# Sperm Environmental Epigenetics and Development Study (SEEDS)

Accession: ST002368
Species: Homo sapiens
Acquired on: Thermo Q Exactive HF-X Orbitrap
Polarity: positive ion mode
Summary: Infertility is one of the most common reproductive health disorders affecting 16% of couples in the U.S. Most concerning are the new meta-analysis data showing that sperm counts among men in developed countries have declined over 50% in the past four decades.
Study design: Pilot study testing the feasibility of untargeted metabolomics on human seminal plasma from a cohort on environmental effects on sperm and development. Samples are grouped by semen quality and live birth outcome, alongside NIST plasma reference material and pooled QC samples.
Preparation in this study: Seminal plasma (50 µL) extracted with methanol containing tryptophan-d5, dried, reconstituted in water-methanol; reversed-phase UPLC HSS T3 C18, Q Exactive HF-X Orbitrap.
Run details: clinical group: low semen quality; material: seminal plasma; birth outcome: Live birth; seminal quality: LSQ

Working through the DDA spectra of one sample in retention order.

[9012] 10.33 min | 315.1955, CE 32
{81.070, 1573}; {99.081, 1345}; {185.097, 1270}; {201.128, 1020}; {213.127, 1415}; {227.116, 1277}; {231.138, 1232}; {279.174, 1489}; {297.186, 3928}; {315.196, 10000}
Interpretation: Composition C20H27O3+; not identified further.
Peaks:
  m/z 81.070 C6H9+
  m/z 99.081 C6H11O+
  m/z 185.097 C13H13O+
  m/z 201.128 C14H17O+
  m/z 213.127 C15H17O+
  m/z 231.138 C15H19O2+ loss of C5H8O
  m/z 279.174 C20H23O+ loss of 2 H2O
  m/z 297.186 C20H25O2+ loss of H2O
  m/z 315.196 C20H27O3+ precursor

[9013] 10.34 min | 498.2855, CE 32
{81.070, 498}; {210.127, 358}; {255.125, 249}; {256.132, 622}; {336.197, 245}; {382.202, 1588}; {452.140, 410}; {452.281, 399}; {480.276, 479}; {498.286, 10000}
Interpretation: Composition C29H40NO6+; not identified further.
Peaks:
  m/z 81.070 C6H9+
  m/z 210.127 C15H16N+
  m/z 255.125 C16H17NO2+•
  m/z 336.197 C22H26NO2+
  m/z 382.202 C23H28NO4+
  m/z 452.281 C28H38NO4+ loss of CH2O2
  m/z 480.276 C29H38NO5+ loss of H2O
  m/z 498.286 C29H40NO6+ precursor

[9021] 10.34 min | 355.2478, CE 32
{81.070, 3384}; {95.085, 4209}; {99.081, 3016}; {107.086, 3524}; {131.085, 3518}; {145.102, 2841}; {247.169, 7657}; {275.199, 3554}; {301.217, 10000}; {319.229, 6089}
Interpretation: Composition C20H35O5+; not identified further.
Peaks:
  m/z 81.070 C6H9+
  m/z 95.085 C7H11+
  m/z 99.081 C6H11O+
  m/z 107.086 C8H11+
  m/z 131.085 C10H11+
  m/z 145.102 C11H13+
  m/z 301.217 C20H29O2+ loss of 3 H2O
Ranked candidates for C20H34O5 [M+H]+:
  CC1CCC2(CO)C(C(=O)O)=CCCC2C1(C)CCC(CO)CCO (0.06)
  dinoprost, CCCCCC(O)C=CC1C(O)CC(O)C1CC=CCCCC(=O)O (0.05)
  none of these (0.89)

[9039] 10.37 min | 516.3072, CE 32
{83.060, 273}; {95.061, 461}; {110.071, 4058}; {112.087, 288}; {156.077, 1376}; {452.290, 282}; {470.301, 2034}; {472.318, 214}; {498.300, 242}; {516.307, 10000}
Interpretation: Formula C28H41N3O6 ([M+H]+), rings plus double bonds: 10. No structure assigned.
Peaks:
  m/z 83.060 C4H7N2+
  m/z 95.061 C5H7N2+
  m/z 110.071 C5H8N3+
  m/z 112.087 C5H10N3+
  m/z 156.077 C6H10N3O2+
  m/z 452.290 C27H38N3O3+ loss of CH2O2 + H2O
  m/z 470.301 C27H40N3O4+ loss of CH2O2
  m/z 472.318 C27H42N3O4+ loss of CO2
  m/z 516.307 C28H42N3O6+ precursor

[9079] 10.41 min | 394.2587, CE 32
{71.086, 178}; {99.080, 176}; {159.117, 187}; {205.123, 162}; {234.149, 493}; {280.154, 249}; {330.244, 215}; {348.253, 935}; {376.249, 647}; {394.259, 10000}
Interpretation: Composition C22H36NO5+; not identified further.
Peaks:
  m/z 71.086 C5H11+
  m/z 99.080 C6H11O+
  m/z 159.117 C12H15+
  m/z 205.123 C13H17O2+
  m/z 234.149 C14H20NO2+
  m/z 280.154 C15H22NO4+
  m/z 330.244 C21H32NO2+ loss of CH2O2 + H2O
  m/z 348.253 C21H34NO3+ loss of CH2O2
  m/z 376.249 C22H34NO4+ loss of H2O
  m/z 394.259 C22H36NO5+ precursor
